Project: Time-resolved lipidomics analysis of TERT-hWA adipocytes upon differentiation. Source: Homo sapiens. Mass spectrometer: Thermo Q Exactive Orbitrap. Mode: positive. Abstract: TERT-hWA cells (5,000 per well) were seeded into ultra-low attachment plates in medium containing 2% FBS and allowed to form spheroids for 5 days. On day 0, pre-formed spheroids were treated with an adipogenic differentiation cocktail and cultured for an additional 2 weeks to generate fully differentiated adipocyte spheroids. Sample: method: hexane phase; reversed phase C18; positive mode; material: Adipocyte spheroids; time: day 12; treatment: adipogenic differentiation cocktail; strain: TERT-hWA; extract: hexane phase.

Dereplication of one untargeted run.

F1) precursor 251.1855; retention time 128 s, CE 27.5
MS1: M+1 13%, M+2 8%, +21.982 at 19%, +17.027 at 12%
strong (>30%): 59.0500 [C3H7O+]
medium (5-30%): 57.0344 [C3H5O+] 83.0862 [C6H11+] 89.0603 [C4H9O2+] 97.0072 98.9847 101.0966 [C6H13O+] 117.0915 [C6H13O2+] 153.0704 159.0420
Interpretation: Likely formula C12H26O5 ([M+H]+, ion C12H27O5+). Likely class: Organooxygen compounds.
Ranked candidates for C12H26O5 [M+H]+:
- Tetrapropylene glycol, CC(O)COC(C)COC(C)COC(C)CO 31%
- 1-[2-[2-(2-hydroxypropoxy)propoxy]propoxy]propan-2-ol, CC(O)COCC(C)OCC(C)OCC(C)O 6%
- 3-[3-[3-(3-hydroxypropoxy)propoxy]propoxy]propan-1-ol, OCCCOCCCOCCCOCCCO 5%
- CC(O)COC(C)COCC(C)OCC(C)O 3%
- other 55%

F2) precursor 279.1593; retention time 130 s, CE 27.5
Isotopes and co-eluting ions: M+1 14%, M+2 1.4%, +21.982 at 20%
strong (>30%): 149.0237 [C8H5O3+]
medium (5-30%): 57.0708 [C4H9+] 80.9486 167.0342 [C8H7O4+] 191.0707 [C11H11O3+] 209.0812 [C11H13O4+]
weak (<5%): 87.0448 101.0603 164.9210
Interpretation: Likely formula C16H22O4 ([M+H]+, ion C16H23O4+). Likely class: Benzene and substituted derivatives.
Ranked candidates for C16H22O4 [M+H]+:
- 2-O-pentan-2-yl 1-O-propyl benzene-1,2-dicarboxylate, CCCOC(=O)c1ccccc1C(=O)OC(C)CCC 6%
- Dibutyl phthalate, CCCCOC(=O)c1ccccc1C(=O)OCCCC 4%
- Diisobutyl phthalate, CC(C)COC(=O)c1ccccc1C(=O)OCC(C)C 3%
- other 87%

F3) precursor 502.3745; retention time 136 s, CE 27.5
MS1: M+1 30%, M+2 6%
strong (>30%): 71.0863 [C5H11+] 89.0604 121.0653 [C8H9O+] 133.0863 165.0914 [C10H13O2+] 291.2324 359.2071 [C18H31O7+]
medium (5-30%): 85.1019 [C6H13+] 177.1126 247.2062 [C17H27O+]
Interpretation: The ion is C27H52NO7+. Likely class: Benzene and substituted derivatives.

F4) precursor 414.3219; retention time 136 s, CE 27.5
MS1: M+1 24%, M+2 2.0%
strong (>30%): 57.0708 [C4H9+] 65.9105 71.0863 [C5H11+] 89.0604 121.0652 [C8H9O+] 133.0863 165.0914 [C10H13O2+] 271.1546 [C14H23O5+]
medium (5-30%): 80.9486 85.1019 [C6H13+]
Interpretation: The ion is C23H44NO5+.

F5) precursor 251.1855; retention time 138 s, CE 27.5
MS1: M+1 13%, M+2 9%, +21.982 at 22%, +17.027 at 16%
strong (>30%): 59.0500 [C3H7O+] 101.0967 [C6H13O+]
medium (5-30%): 57.0344 [C3H5O+] 80.9485 83.0862 [C6H11+] 89.0604 [C4H9O2+] 97.0087 98.9848 117.0914 [C6H13O2+] 159.0419
Interpretation: Likely formula C12H26O5 ([M+H]+, ion C12H27O5+). Likely class: Organooxygen compounds.
Ranked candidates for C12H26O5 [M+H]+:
- Tetrapropylene glycol, CC(O)COC(C)COC(C)COC(C)CO 31%
- 1-[2-[2-(2-hydroxypropoxy)propoxy]propoxy]propan-2-ol, CC(O)COCC(C)OCC(C)OCC(C)O 6%
- 3-[3-[3-(3-hydroxypropoxy)propoxy]propoxy]propan-1-ol, OCCCOCCCOCCCOCCCO 5%
- CC(O)COC(C)COCC(C)OCC(C)O 3%
- other 55%

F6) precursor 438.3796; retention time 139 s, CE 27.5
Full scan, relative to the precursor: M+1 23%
strong (>30%): 89.0604 133.0862 239.1494 [C10H23O6+]
medium (5-30%): 80.9485 97.0070 151.0968 [C6H15O4+] 164.9208 177.1127 207.1226 227.2011 [C14H27O2+]
Interpretation: Likely formula C23H48O6 ([M+NH4]+, ion C23H52NO6+). Likely class: Organooxygen compounds.
Ranked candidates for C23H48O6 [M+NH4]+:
- 2-[2-[2-[2-(2-tridecoxyethoxy)ethoxy]ethoxy]ethoxy]ethanol, CCCCCCCCCCCCCOCCOCCOCCOCCOCCO 31%
- CCCCCCCCCCCC(C)OCCOCCOCCOCCOCCO (in silico) 5%
- other 64%

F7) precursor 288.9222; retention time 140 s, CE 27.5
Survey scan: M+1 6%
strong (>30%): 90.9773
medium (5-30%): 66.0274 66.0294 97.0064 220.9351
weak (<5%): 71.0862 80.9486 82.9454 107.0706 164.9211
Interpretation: No confident match or formula.

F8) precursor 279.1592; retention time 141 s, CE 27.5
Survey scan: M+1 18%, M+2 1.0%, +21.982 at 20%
strong (>30%): 149.0237 [C8H5O3+]
medium (5-30%): 57.0708 [C4H9+] 80.9486 167.0343 [C8H7O4+] 191.0706 [C11H11O3+] 209.0813 [C11H13O4+]
weak (<5%): 87.0448 90.9773 101.0604 164.9207
Interpretation: Likely formula C16H22O4 ([M+H]+, ion C16H23O4+). Likely class: Benzene and substituted derivatives.
Ranked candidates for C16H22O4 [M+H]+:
- 2-O-pentan-2-yl 1-O-propyl benzene-1,2-dicarboxylate, CCCOC(=O)c1ccccc1C(=O)OC(C)CCC 6%
- Dibutyl phthalate, CCCCOC(=O)c1ccccc1C(=O)OCCCC 4%
- Diisobutyl phthalate, CC(C)COC(=O)c1ccccc1C(=O)OCC(C)C 3%
- other 87%

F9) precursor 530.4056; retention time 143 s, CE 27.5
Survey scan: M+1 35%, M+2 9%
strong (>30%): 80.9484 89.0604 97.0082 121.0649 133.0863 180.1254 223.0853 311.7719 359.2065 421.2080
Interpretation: Unknown.

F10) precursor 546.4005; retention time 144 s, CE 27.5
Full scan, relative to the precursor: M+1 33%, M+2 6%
strong (>30%): 71.0863 [C5H11+] 85.1019 [C6H13+] 89.0604 133.0863 165.0914 [C10H13O2+] 247.2060 [C17H27O+] 291.2324 [C19H31O2+]
medium (5-30%): 66.0502 121.0652 [C8H9O+] 177.1127
Interpretation: Level 3: related to the [M+NH4]+ ion of Nonoxynol-9, CCCCCCCCCc1ccc(OCCOCCOCCOCCOCCOCCOCCOCCOCCO)cc1, with -C4H8O2 (-88.0524 Da). Ion C29H56NO8+, neutral C29H52O8. The formula is firmer than the structure.

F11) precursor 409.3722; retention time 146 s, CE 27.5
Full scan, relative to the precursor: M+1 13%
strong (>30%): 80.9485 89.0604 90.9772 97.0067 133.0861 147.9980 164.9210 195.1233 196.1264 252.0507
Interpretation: No confident match or formula.

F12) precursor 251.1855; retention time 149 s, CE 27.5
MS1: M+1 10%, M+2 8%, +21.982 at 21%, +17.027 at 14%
strong (>30%): 59.0500 [C3H7O+] 101.0966 [C6H13O+]
medium (5-30%): 57.0343 [C3H5O+] 89.0603 [C4H9O2+] 97.0067 98.9847 117.0914 [C6H13O2+] 153.0701 159.0419
weak (<5%): 83.0862 [C6H11+]
Interpretation: Likely formula C12H26O5 ([M+H]+, ion C12H27O5+). Likely class: Organooxygen compounds.
Ranked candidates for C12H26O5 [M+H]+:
- Tetrapropylene glycol, CC(O)COC(C)COC(C)COC(C)CO 31%
- 1-[2-[2-(2-hydroxypropoxy)propoxy]propoxy]propan-2-ol, CC(O)COCC(C)OCC(C)OCC(C)O 6%
- 3-[3-[3-(3-hydroxypropoxy)propoxy]propoxy]propan-1-ol, OCCCOCCCOCCCOCCCO 5%
- CC(O)COC(C)COCC(C)OCC(C)O 3%
- other 55%

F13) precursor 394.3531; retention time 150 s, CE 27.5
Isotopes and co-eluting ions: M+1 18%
strong (>30%): 80.9486 89.0604 133.0861 195.1231 [C8H19O5+]
medium (5-30%): 82.9455 97.0079 103.0398 [C4H7O3+] 107.0708 [C4H11O3+] 177.1128 377.2628
Interpretation: Likely formula C21H44O5 ([M+NH4]+, ion C21H48NO5+). Likely class: Organooxygen compounds.
Ranked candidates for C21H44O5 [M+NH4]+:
- 2-[2-[2-(2-tridecoxyethoxy)ethoxy]ethoxy]ethanol, CCCCCCCCCCCCCOCCOCCOCCOCCO 23%
- CCCCCCCCCCCC(C)OCCOCCOCCOCCO (in silico) 4%
- other 73%

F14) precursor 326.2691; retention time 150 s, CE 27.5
strong (>30%): 57.0708 [C4H9+] 71.0863 [C5H11+] 80.9486 85.1019 [C6H13+] 89.0604 97.0081 98.9848 121.0653 [C8H9O+] 183.1021 [C10H15O3+]
medium (5-30%): 165.0914 [C10H13O2+]
Interpretation: Likely formula C19H32O3 ([M+NH4]+, ion C19H36NO3+).
Ranked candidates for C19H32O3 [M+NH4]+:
- 2-[2-[4-(2-methyloctan-2-yl)phenoxy]ethoxy]ethanol, CCCCCCC(C)(C)c1ccc(OCCOCCO)cc1 15%
- 2-[2-(4-nonylphenoxy)ethoxy]ethanol, CCCCCCCCCc1ccc(OCCOCCO)cc1 7%
- 2-[2-(4-nonan-2-ylphenoxy)ethoxy]ethanol, CCCCCCCC(C)c1ccc(OCCOCCO)cc1 3%
- other 75%

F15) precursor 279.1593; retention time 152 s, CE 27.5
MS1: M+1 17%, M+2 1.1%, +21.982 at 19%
strong (>30%): 149.0236 [C8H5O3+]
medium (5-30%): 57.0708 [C4H9+] 80.9486 167.0342 [C8H7O4+] 191.0707 [C11H11O3+] 209.0812 [C11H13O4+]
weak (<5%): 87.0447 [C4H7O2+] 90.9773 101.0603 219.0572
Interpretation: Likely formula C16H22O4 ([M+H]+, ion C16H23O4+). Likely class: Benzene and substituted derivatives.
Ranked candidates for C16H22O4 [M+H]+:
- 2-O-pentan-2-yl 1-O-propyl benzene-1,2-dicarboxylate, CCCOC(=O)c1ccccc1C(=O)OC(C)CCC 6%
- Dibutyl phthalate, CCCCOC(=O)c1ccccc1C(=O)OCCCC 4%
- Diisobutyl phthalate, CC(C)COC(=O)c1ccccc1C(=O)OCC(C)C 3%
- other 87%

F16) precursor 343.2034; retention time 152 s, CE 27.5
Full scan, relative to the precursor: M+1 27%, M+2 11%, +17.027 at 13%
strong (>30%): 175.0158 [C6H8O4P+] 203.0472 [C8H12O4P+] 231.0785 [C10H16O4P+] 259.1098 [C12H20O4P+] 287.1411 [C14H24O4P+]
medium (5-30%): 57.0707 [C4H9+] 80.9486 235.0736 291.1357 319.1673
Interpretation: Likely formula C18H31O4P ([M+H]+, ion C18H32O4P+).
Ranked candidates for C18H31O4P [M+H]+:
- (2,4-ditert-butylphenyl) diethyl phosphate, CCOP(=O)(OCC)Oc1ccc(C(C)(C)C)cc1C(C)(C)C 33%
- 2,6-ditert-butyl-4-diethoxyphosphorylphenol, CCOP(=O)(OCC)c1cc(C(C)(C)C)c(O)c(C(C)(C)C)c1 13%
- other 54%

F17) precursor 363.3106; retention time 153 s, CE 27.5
strong (>30%): 66.0777 89.0603 90.9773 133.0862 158.9642 164.9208 195.1232 [C8H19O5+] 251.0473
medium (5-30%): 80.9485 107.0709 [C4H11O3+]
Interpretation: Likely formula C20H42O5 ([M+H]+, ion C20H43O5+). Likely class: Organooxygen compounds.
Ranked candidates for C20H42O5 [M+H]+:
- 3,6,9,12-Tetraoxatetracosan-1-ol, CCCCCCCCCCCCOCCOCCOCCOCCO 30%
- 2-[2-[2-[2-(3-methylundecoxy)ethoxy]ethoxy]ethoxy]ethanol, CCCCCCCCC(C)CCOCCOCCOCCOCCO 3%
- 2-[2-[2-(2-dodecan-2-yloxyethoxy)ethoxy]ethoxy]ethanol, CCCCCCCCCCC(C)OCCOCCOCCOCCO 3%
- other 64%

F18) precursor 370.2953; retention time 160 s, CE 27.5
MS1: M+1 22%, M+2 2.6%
strong (>30%): 71.0863 [C5H11+] 85.1019 [C6H13+] 89.0603 121.0652 [C8H9O+] 133.0862 165.0913 [C10H13O2+] 227.1281 [C12H19O4+]
medium (5-30%): 57.0708 [C4H9+] 139.0756 [C8H11O2+] 328.0818
Interpretation: Likely formula C21H36O4 ([M+NH4]+, ion C21H40NO4+).
Ranked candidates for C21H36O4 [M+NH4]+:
- CCCCCCC(C)(C)c1ccc(OCCOCCOCCO)cc1 30%
- other 70%

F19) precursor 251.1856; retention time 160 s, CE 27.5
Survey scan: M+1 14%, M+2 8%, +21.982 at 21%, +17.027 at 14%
strong (>30%): 59.0500 [C3H7O+]
medium (5-30%): 57.0343 [C3H5O+] 65.9012 83.0861 [C6H11+] 89.0604 [C4H9O2+] 98.9847 101.0966 [C6H13O+] 117.0914 [C6H13O2+] 153.0701 233.0364
Interpretation: Likely formula C12H26O5 ([M+H]+, ion C12H27O5+). Likely class: Organooxygen compounds.
Ranked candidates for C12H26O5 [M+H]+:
- Tetrapropylene glycol, CC(O)COC(C)COC(C)COC(C)CO 31%
- 1-[2-[2-(2-hydroxypropoxy)propoxy]propoxy]propan-2-ol, CC(O)COCC(C)OCC(C)OCC(C)O 6%
- 3-[3-[3-(3-hydroxypropoxy)propoxy]propoxy]propan-1-ol, OCCCOCCCOCCCOCCCO 5%
- CC(O)COC(C)COCC(C)OCC(C)O 3%
- other 55%

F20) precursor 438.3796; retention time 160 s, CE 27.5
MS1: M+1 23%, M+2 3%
strong (>30%): 89.0604 133.0862 239.1492 [C10H23O6+]
medium (5-30%): 57.0706 [C4H9+] 80.9485 97.0065 149.1174 [C7H17O3+] 164.9207 177.1125 195.1229 [C8H19O5+]
Interpretation: Likely formula C23H48O6 ([M+NH4]+, ion C23H52NO6+). Likely class: Organooxygen compounds.
Ranked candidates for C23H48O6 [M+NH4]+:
- 2-[2-[2-[2-(2-tridecoxyethoxy)ethoxy]ethoxy]ethoxy]ethanol, CCCCCCCCCCCCCOCCOCCOCCOCCOCCO 30%
- CCCCCCCCCCCC(C)OCCOCCOCCOCCOCCO (in silico) 7%
- other 63%

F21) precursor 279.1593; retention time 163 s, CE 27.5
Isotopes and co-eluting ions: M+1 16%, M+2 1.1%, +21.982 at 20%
strong (>30%): 149.0236 [C8H5O3+]
medium (5-30%): 57.0708 [C4H9+] 80.9486 191.0707 [C11H11O3+] 209.0811 [C11H13O4+]
weak (<5%): 87.0447 90.9773 101.0602 167.0344
Interpretation: Likely formula C16H22O4 ([M+H]+, ion C16H23O4+). Likely class: Benzene and substituted derivatives.
Ranked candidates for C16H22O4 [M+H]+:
- 2-O-pentan-2-yl 1-O-propyl benzene-1,2-dicarboxylate, CCCOC(=O)c1ccccc1C(=O)OC(C)CCC 6%
- Dibutyl phthalate, CCCCOC(=O)c1ccccc1C(=O)OCCCC 4%
- Diisobutyl phthalate, CC(C)COC(=O)c1ccccc1C(=O)OCC(C)C 3%
- other 87%

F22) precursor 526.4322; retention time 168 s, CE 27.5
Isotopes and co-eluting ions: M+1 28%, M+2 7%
strong (>30%): 89.0604 133.0862
medium (5-30%): 80.9486 97.0069 149.1176 [C7H17O3+] 177.1124 239.1498 [C10H23O6+] 283.9908 327.2022 [C14H31O8+] 456.7751
Interpretation: Likely formula C27H56O8 ([M+NH4]+, ion C27H60NO8+). Likely class: Organooxygen compounds.
Ranked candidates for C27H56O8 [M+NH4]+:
- CCCCCCCCCCCCCOCCOCCOCCOCCOCCOCCOCCO 27%
- CC(C)CCCCCCCCCCOCCOCCOCCOCCOCCOCCOCCO 7%
- CCCCCCCCCCCC(C)OCCOCCOCCOCCOCCOCCOCCO (in silico) 4%
- other 62%

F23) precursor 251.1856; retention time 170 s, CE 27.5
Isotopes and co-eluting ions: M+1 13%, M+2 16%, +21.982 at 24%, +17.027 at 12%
strong (>30%): 59.0500 [C3H7O+] 101.0967 [C6H13O+]
medium (5-30%): 57.0344 [C3H5O+] 89.0603 [C4H9O2+] 95.0498 [C6H7O+] 98.9848 117.0914 [C6H13O2+] 153.0703 159.0420 233.0365
Interpretation: Likely formula C12H26O5 ([M+H]+, ion C12H27O5+). Likely class: Organooxygen compounds.
Ranked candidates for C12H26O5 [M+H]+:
- Tetrapropylene glycol, CC(O)COC(C)COC(C)COC(C)CO 31%
- 1-[2-[2-(2-hydroxypropoxy)propoxy]propoxy]propan-2-ol, CC(O)COCC(C)OCC(C)OCC(C)O 6%
- 3-[3-[3-(3-hydroxypropoxy)propoxy]propoxy]propan-1-ol, OCCCOCCCOCCCOCCCO 5%
- CC(O)COC(C)COCC(C)OCC(C)O 3%
- other 55%

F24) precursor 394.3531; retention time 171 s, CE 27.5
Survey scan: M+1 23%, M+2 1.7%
strong (>30%): 80.9486 89.0603 133.0862 195.1231 [C8H19O5+]
medium (5-30%): 71.0863 [C5H11+] 97.0054 97.0087 107.0709 [C4H11O3+] 149.1175 [C7H17O3+] 151.0967 [C6H15O4+]
Interpretation: Likely formula C21H44O5 ([M+NH4]+, ion C21H48NO5+). Likely class: Organooxygen compounds.
Ranked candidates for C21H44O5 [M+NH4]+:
- 2-[2-[2-(2-tridecoxyethoxy)ethoxy]ethoxy]ethanol, CCCCCCCCCCCCCOCCOCCOCCOCCO 30%
- 2-[2-[2-[2-(11-methyldodecoxy)ethoxy]ethoxy]ethoxy]ethanol, CC(C)CCCCCCCCCCOCCOCCOCCOCCO 5%
- other 65%

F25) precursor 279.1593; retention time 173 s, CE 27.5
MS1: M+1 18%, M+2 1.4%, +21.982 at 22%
strong (>30%): 149.0237 [C8H5O3+]
medium (5-30%): 57.0708 [C4H9+] 80.9486 191.0706 [C11H11O3+] 209.0813 [C11H13O4+]
weak (<5%): 87.0448 101.0603 164.9210 167.0343 [C8H7O4+] 219.0576
Interpretation: Likely formula C16H22O4 ([M+H]+, ion C16H23O4+). Likely class: Benzene and substituted derivatives.
Ranked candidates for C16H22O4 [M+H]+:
- 2-O-pentan-2-yl 1-O-propyl benzene-1,2-dicarboxylate, CCCOC(=O)c1ccccc1C(=O)OC(C)CCC 6%
- Dibutyl phthalate, CCCCOC(=O)c1ccccc1C(=O)OCCCC 4%
- Diisobutyl phthalate, CC(C)COC(=O)c1ccccc1C(=O)OCC(C)C 3%
- other 87%

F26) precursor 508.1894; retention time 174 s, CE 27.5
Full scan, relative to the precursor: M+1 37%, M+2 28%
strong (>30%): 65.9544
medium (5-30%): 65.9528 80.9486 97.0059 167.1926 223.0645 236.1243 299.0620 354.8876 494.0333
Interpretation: No confident match or formula.

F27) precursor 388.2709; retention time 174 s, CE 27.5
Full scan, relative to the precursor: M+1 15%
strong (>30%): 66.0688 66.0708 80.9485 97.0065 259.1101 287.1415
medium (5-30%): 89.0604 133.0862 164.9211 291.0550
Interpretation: Unknown.

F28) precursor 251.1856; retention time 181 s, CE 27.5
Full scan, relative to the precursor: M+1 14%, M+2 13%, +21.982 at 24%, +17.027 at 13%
strong (>30%): 59.0500 [C3H7O+] 101.0966 [C6H13O+]
medium (5-30%): 57.0344 [C3H5O+] 89.0604 [C4H9O2+] 95.0497 [C6H7O+] 98.9847 117.0914 [C6H13O2+] 153.0703 159.0420 233.0368
Interpretation: Likely formula C12H26O5 ([M+H]+, ion C12H27O5+). Likely class: Organooxygen compounds.
Ranked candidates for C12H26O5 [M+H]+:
- Tetrapropylene glycol, CC(O)COC(C)COC(C)COC(C)CO 31%
- 1-[2-[2-(2-hydroxypropoxy)propoxy]propoxy]propan-2-ol, CC(O)COCC(C)OCC(C)OCC(C)O 6%
- 3-[3-[3-(3-hydroxypropoxy)propoxy]propoxy]propan-1-ol, OCCCOCCCOCCCOCCCO 5%
- CC(O)COC(C)COCC(C)OCC(C)O 3%
- other 55%

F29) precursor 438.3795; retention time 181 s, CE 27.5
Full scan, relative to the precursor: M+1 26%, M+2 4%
strong (>30%): 65.9359 89.0604 133.0862 239.1493 [C10H23O6+]
medium (5-30%): 80.9485 97.0081 107.0708 [C4H11O3+] 151.0967 [C6H15O4+] 164.9206 177.1126
Interpretation: Likely formula C23H48O6 ([M+NH4]+, ion C23H52NO6+). Likely class: Organooxygen compounds.
Ranked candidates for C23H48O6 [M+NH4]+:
- 2-[2-[2-[2-(2-tridecoxyethoxy)ethoxy]ethoxy]ethoxy]ethanol, CCCCCCCCCCCCCOCCOCCOCCOCCOCCO 30%
- CCCCCCCCCCCC(C)OCCOCCOCCOCCOCCO (in silico) 7%
- other 63%

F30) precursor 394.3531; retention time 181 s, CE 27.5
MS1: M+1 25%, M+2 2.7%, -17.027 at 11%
strong (>30%): 80.9486 89.0604 133.0863 195.1230 [C8H19O5+]
medium (5-30%): 57.0707 [C4H9+] 71.0863 [C5H11+] 97.0070 107.0707 [C4H11O3+] 149.1174 [C7H17O3+] 177.1124
Interpretation: Likely formula C21H44O5 ([M+NH4]+, ion C21H48NO5+). Likely class: Organooxygen compounds.
Ranked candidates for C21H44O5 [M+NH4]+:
- 2-[2-[2-(2-tridecoxyethoxy)ethoxy]ethoxy]ethanol, CCCCCCCCCCCCCOCCOCCOCCOCCO 30%
- 2-[2-[2-[2-(11-methyldodecoxy)ethoxy]ethoxy]ethoxy]ethanol, CC(C)CCCCCCCCCCOCCOCCOCCOCCO 5%
- other 65%

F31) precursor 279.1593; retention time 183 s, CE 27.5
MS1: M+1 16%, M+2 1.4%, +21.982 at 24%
strong (>30%): 149.0237 [C8H5O3+]
medium (5-30%): 57.0708 [C4H9+] 80.9486 191.0706 [C11H11O3+] 209.0812 [C11H13O4+]
weak (<5%): 87.0447 101.0604 164.9209 167.0343 [C8H7O4+]
Interpretation: Likely formula C16H22O4 ([M+H]+, ion C16H23O4+). Likely class: Benzene and substituted derivatives.
Ranked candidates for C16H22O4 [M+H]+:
- 2-O-pentan-2-yl 1-O-propyl benzene-1,2-dicarboxylate, CCCOC(=O)c1ccccc1C(=O)OC(C)CCC 6%
- Dibutyl phthalate, CCCCOC(=O)c1ccccc1C(=O)OCCCC 4%
- Diisobutyl phthalate, CC(C)COC(=O)c1ccccc1C(=O)OCC(C)C 3%
- other 87%

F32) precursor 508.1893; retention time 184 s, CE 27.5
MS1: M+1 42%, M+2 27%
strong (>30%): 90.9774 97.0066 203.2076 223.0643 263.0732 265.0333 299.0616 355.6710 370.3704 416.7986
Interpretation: No annotation.

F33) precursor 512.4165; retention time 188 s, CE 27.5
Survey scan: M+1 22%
strong (>30%): 89.0603 [C4H9O2+] 133.0863 [C6H13O3+]
medium (5-30%): 57.0708 [C4H9+] 80.9485 82.9457 97.0078 149.1177 [C7H17O3+] 164.9210 177.1125 [C8H17O4+] 327.2020 [C14H31O8+]
Interpretation: Likely formula C26H54O8 ([M+NH4]+, ion C26H58NO8+). Likely class: Organooxygen compounds.
Ranked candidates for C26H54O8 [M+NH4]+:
- Dodecylheptaglycol, CCCCCCCCCCCCOCCOCCOCCOCCOCCOCCOCCO 32%
- CCCCCCCCCCC(C)OCCOCCOCCOCCOCCOCCOCCO (in silico) 4%
- other 64%

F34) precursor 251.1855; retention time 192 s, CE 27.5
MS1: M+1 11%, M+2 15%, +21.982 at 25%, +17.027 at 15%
strong (>30%): 59.0500 [C3H7O+] 101.0967 [C6H13O+]
medium (5-30%): 57.0344 [C3H5O+] 65.9376 89.0604 [C4H9O2+] 98.9847 117.0914 [C6H13O2+] 153.0699 159.0422 233.0372
Interpretation: Likely formula C12H26O5 ([M+H]+, ion C12H27O5+). Likely class: Organooxygen compounds.
Ranked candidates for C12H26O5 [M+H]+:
- Tetrapropylene glycol, CC(O)COC(C)COC(C)COC(C)CO 31%
- 1-[2-[2-(2-hydroxypropoxy)propoxy]propoxy]propan-2-ol, CC(O)COCC(C)OCC(C)OCC(C)O 6%
- 3-[3-[3-(3-hydroxypropoxy)propoxy]propoxy]propan-1-ol, OCCCOCCCOCCCOCCCO 5%
- CC(O)COC(C)COCC(C)OCC(C)O 3%
- other 55%

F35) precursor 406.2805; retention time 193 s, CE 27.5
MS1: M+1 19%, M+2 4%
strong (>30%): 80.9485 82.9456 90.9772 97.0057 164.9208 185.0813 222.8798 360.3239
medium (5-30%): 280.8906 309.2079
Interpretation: Not annotated.

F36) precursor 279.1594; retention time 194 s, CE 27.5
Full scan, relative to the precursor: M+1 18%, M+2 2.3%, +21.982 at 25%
strong (>30%): 149.0236 [C8H5O3+]
medium (5-30%): 57.0708 [C4H9+] 80.9485 167.0341 [C8H7O4+] 191.0706 [C11H11O3+] 209.0811 [C11H13O4+]
weak (<5%): 87.0447 101.0601 164.9208 219.0572
Interpretation: Likely formula C16H22O4 ([M+H]+, ion C16H23O4+). Likely class: Benzene and substituted derivatives.
Ranked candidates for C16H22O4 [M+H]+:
- 2-O-pentan-2-yl 1-O-propyl benzene-1,2-dicarboxylate, CCCOC(=O)c1ccccc1C(=O)OC(C)CCC 6%
- Dibutyl phthalate, CCCCOC(=O)c1ccccc1C(=O)OCCCC 4%
- Diisobutyl phthalate, CC(C)COC(=O)c1ccccc1C(=O)OCC(C)C 3%
- other 87%

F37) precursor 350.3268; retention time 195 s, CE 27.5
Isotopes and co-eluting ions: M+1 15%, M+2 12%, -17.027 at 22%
strong (>30%): 89.0603 151.0968 [C6H15O4+]
medium (5-30%): 57.0708 [C4H9+] 71.0864 [C5H11+] 85.1018 [C6H13+] 90.9774 107.0708 [C4H11O3+] 133.0864 164.9209 224.8763
Interpretation: Likely formula C19H40O4 ([M+NH4]+, ion C19H44NO4+). Likely class: Organooxygen compounds.
Ranked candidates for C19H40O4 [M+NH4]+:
- 2-[2-(2-tridecoxyethoxy)ethoxy]ethanol, CCCCCCCCCCCCCOCCOCCOCCO 49%
- 2-[2-(2-tridecan-2-yloxyethoxy)ethoxy]ethanol, CCCCCCCCCCCC(C)OCCOCCOCCO 5%
- other 46%

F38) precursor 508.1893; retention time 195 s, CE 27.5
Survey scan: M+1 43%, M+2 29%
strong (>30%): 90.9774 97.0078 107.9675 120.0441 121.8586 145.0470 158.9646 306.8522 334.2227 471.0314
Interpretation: No annotation.
